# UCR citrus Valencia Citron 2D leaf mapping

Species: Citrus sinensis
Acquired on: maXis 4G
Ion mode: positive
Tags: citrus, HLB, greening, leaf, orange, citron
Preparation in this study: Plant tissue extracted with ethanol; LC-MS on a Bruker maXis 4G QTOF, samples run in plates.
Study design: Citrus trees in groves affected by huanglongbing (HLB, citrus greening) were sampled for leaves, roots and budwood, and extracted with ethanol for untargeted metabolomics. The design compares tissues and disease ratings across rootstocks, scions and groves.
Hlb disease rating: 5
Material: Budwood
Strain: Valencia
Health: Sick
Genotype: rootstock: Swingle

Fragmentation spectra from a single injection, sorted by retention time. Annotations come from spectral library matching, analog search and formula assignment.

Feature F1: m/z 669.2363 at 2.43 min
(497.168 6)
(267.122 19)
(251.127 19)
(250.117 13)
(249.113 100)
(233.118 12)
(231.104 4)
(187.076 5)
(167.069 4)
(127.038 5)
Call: Ion C31H41O16+, likely [M+H]+ of C31H40O16; structure open. Class: Lignan glycosides.
Annotated peaks: 497.168 C23H29O12+; 267.122 C14H19O5+; 251.127 C14H19O4+; 249.113 C14H17O4+; 233.118 C14H17O3+; 187.076 C12H11O2+; 167.069 C9H11O3+; 127.038 C6H7O3+
Structure candidates for C31H40O16 [M+H]+, most likely first: COc1cc(C2c3c(cc(OC)c(O)c3OC)CC(CO)C2COC2OC(COC(=O)CC(=O)O)C(O)C(O)C2O)cc(OC)c1O (in silico) 16%; COc1cc(C2c3c(cc(OC)c(O)c3OC)CC(COC3OC(COC(=O)CC(=O)O)C(O)C(O)C3O)C2CO)cc(OC)c1O (in silico) 4%; other 80%

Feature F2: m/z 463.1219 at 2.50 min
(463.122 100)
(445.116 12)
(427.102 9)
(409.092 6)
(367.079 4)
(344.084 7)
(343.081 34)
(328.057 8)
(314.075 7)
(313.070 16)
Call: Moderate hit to Scoparin, COc1cc(-c2cc(=O)c3c(O)cc(O)c(C4OC(CO)C(O)C(O)C4O)c3o2)ccc1O; C22H22O11 as [M+H]+. The formula is firmer than the structure. The spectrum does not separate it from Isoscoparin (COc1cc(-c2cc(=O)c3c(O)c(C4OC(CO)C(O)C(O)C4O)c(O)cc3o2)ccc1O).
Annotated peaks: 463.122 C22H23O11+ precursor; 445.116 C22H21O10+; 427.102 C22H19O9+; 409.092 C22H17O8+; 367.079 C20H15O7+; 343.081 C18H15O7+; 313.070 C17H13O6+

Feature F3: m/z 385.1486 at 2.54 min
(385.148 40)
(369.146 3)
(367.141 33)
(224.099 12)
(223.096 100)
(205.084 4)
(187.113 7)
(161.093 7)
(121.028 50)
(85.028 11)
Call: Ion formula C18H25O9+; adduct and structure open.
Annotated peaks: 385.148 C18H25O9+ precursor; 367.141 C18H23O8+; 223.096 C12H15O4+; 187.113 C13H15O+; 121.028 C7H5O2+; 85.028 C4H5O2+

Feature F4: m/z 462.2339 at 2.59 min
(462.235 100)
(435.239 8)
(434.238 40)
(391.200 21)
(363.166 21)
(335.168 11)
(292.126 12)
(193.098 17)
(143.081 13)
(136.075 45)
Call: Ion C22H32N5O6+, likely [M+H]+ of C22H31N5O6; structure open. Class: Carboxylic acids and derivatives.
Annotated peaks: 462.235 C22H32N5O6+ precursor; 434.238 C21H32N5O5+; 363.166 C17H23N4O5+; 335.168 C16H23N4O4+; 193.098 C10H13N2O2+; 143.081 C6H11N2O2+; 136.075 C8H10NO+

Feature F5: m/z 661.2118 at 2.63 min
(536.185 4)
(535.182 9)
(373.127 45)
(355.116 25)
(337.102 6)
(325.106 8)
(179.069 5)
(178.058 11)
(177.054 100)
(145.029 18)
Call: Ion formula C32H37O15+; adduct and structure open.
Annotated peaks: 535.182 C26H31O12+; 373.127 C20H21O7+; 355.116 C20H19O6+; 325.106 C19H17O5+; 179.069 C10H11O3+; 177.054 C10H9O3+; 145.029 C9H5O2+

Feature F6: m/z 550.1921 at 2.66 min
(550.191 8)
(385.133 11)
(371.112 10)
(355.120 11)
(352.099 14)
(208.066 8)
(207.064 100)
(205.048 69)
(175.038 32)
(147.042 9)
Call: Ion C26H32NO12+, likely [M+H]+ of C26H31NO12; structure open.
Annotated peaks: 550.191 C26H32NO12+ precursor; 385.133 C14H25O12+; 371.112 C20H19O7+; 207.064 C11H11O4+; 205.048 C11H9O4+; 175.038 C10H7O3+; 147.042 C9H7O2+
Structure candidates for C26H31NO12 [M+H]+, most likely first: COc1cc(C(O)C(CO)Oc2c(OC)cc(C=CC(=O)NC(CCC(=O)O)C(=O)O)cc2OC)ccc1O (in silico) 15%; other 85%

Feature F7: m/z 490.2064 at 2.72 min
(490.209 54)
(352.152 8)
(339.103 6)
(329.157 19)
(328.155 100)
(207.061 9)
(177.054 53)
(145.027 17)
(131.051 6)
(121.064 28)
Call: Ion C25H32NO9+, likely [M+H]+ of C25H31NO9; structure open.
Annotated peaks: 490.209 C25H32NO9+ precursor; 328.155 C19H22NO4+; 177.054 C10H9O3+; 145.027 C9H5O2+; 121.064 C8H9O+

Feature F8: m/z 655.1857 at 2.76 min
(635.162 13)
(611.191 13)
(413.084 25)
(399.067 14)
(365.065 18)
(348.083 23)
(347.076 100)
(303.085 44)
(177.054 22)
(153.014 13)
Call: Ion formula C29H35O17+; adduct and structure open.
Annotated peaks: 611.191 C28H35O15+; 413.084 C21H17O9+; 399.067 C20H15O9+; 347.076 C17H15O8+; 303.085 C16H15O6+; 177.054 C10H9O3+

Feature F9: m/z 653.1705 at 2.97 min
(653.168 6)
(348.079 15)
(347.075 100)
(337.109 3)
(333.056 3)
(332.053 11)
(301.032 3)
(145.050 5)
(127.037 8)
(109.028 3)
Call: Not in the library, but it fragments like Spinacetin 3-gentiobioside (COc1cc(-c2oc3cc(O)c(OC)c(O)c3c(=O)c2OC2OC(COC3OC(CO)C(O)C(O)C3O)C(O)C(O)C2O)ccc1O) offset by -18.0106 = -H2O. Ion formula C29H33O17+. The link is tentative.
Annotated peaks: 653.168 C29H33O17+ precursor; 347.075 C17H15O8+; 145.050 C6H9O4+; 127.037 C6H7O3+; 109.028 C6H5O2+

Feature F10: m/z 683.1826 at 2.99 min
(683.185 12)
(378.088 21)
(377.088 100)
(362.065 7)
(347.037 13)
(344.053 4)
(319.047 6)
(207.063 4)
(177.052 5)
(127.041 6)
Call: Ion C30H35O18+, likely [M+H]+ of C30H34O18; structure open.
Annotated peaks: 683.185 C30H35O18+ precursor; 377.088 C18H17O9+; 347.037 C16H11O9+

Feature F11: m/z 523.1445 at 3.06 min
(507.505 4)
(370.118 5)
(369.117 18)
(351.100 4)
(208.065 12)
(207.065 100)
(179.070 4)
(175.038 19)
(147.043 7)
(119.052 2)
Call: Ion C24H27O13+, likely [M+H]+ of C24H26O13; structure open. Class: Organooxygen compounds.
Annotated peaks: 369.117 C17H21O9+; 207.065 C11H11O4+; 179.070 C10H11O3+; 175.038 C10H7O3+; 147.043 C9H7O2+

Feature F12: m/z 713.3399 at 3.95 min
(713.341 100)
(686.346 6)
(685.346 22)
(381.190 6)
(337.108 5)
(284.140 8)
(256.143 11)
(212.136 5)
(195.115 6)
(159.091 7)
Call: Ion C37H45N8O7+, likely [M+H]+ of C37H44N8O7; structure open. Class: Carboxylic acids and derivatives.
Annotated peaks: 713.341 C37H45N8O7+ precursor; 685.346 C36H45N8O6+; 284.140 C16H18N3O2+; 256.143 C15H18N3O+; 212.136 C5H18N5O4+; 159.091 C10H11N2+
Structure candidates for C37H44N8O7 [M+H]+, most likely first: CC1NC(=O)CNC(=O)CNC(=O)C(Cc2ccccc2)NC(=O)C(Cc2c[nH]c3ccccc23)NC(=O)C2CCCN2C(=O)C2CCCN2C1=O (in silico) 21%; other 79%

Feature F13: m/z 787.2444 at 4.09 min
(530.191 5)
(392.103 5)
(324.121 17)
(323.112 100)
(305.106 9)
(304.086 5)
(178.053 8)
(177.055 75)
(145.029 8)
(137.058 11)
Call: Ion C38H43O18+, likely [M+H]+ of C38H42O18; structure open.
Annotated peaks: 323.112 C16H19O7+; 305.106 C9H21O11+; 177.055 C10H9O3+; 145.029 C9H5O2+; 137.058 C8H9O2+

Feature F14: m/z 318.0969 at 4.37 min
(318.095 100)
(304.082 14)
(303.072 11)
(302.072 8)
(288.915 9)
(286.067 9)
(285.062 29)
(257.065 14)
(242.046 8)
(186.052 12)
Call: Ion C16H16NO6+, likely [M+H]+ of C16H15NO6; structure open.
Annotated peaks: 318.095 C16H16NO6+ precursor; 304.082 C15H14NO6+; 242.046 C13H8NO4+
Structure candidates for C16H15NO6 [M+H]+, most likely first: COc1ccc2c(=O)c3c(O)cc(OC)c(O)c3n(C)c2c1O 20%; 1,3,6-trihydroxy-2,5-dimethoxy-10-methylacridin-9-one, COc1c(O)cc2c(c1O)c(=O)c1ccc(O)c(OC)c1n2C 4%; 1,5,6-trihydroxy-2,3-dimethoxy-10-methylacridin-9-one, COc1cc2c(c(O)c1OC)c(=O)c1ccc(O)c(O)c1n2C 3%; other 73%

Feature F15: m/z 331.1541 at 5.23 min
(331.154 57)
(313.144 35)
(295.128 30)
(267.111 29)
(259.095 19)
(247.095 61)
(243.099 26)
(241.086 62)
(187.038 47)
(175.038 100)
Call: Ion formula C19H23O5+; adduct and structure open.
Annotated peaks: 331.154 C19H23O5+ precursor; 313.144 C19H21O4+; 259.095 C15H15O4+; 247.095 C14H15O4+; 243.099 C15H15O3+; 241.086 C15H13O3+; 187.038 C11H7O3+; 175.038 C10H7O3+
Structure candidates, most likely first: CC(C)C(=O)Cc1c(OCC(O)C(C)(C)O)ccc2ccc(=O)oc12 as [M+H-H2O]+ 29%; CC(C)C(=O)Cc1c(OCC2OC2(C)C)ccc2ccc(=O)oc12 as [M+H]+ 6%; other 65%

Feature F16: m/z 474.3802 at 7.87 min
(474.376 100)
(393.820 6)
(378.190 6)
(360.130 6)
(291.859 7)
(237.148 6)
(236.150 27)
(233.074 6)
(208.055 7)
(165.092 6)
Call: lyso-DGTS or lyso-DGTA betaine lipid; LDGTS 16:0; C26H51NO6; [M+H]+. The spectrum gives chain length, not branching or attachment site.
Annotated peaks: 474.376 C26H52NO6+ precursor; 237.148 C14H21O3+; 236.150 C10H22NO5+

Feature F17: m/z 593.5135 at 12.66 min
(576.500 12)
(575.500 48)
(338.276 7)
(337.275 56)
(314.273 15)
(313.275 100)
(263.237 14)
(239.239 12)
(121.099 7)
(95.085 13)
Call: Ion C37H69O5+, likely [M+H]+ of C37H68O5; structure open. Class: Glycerolipids.
Annotated peaks: 575.500 C37H67O4+; 337.275 C21H37O3+; 313.275 C19H37O3+; 263.237 C18H31O+; 95.085 C7H11+
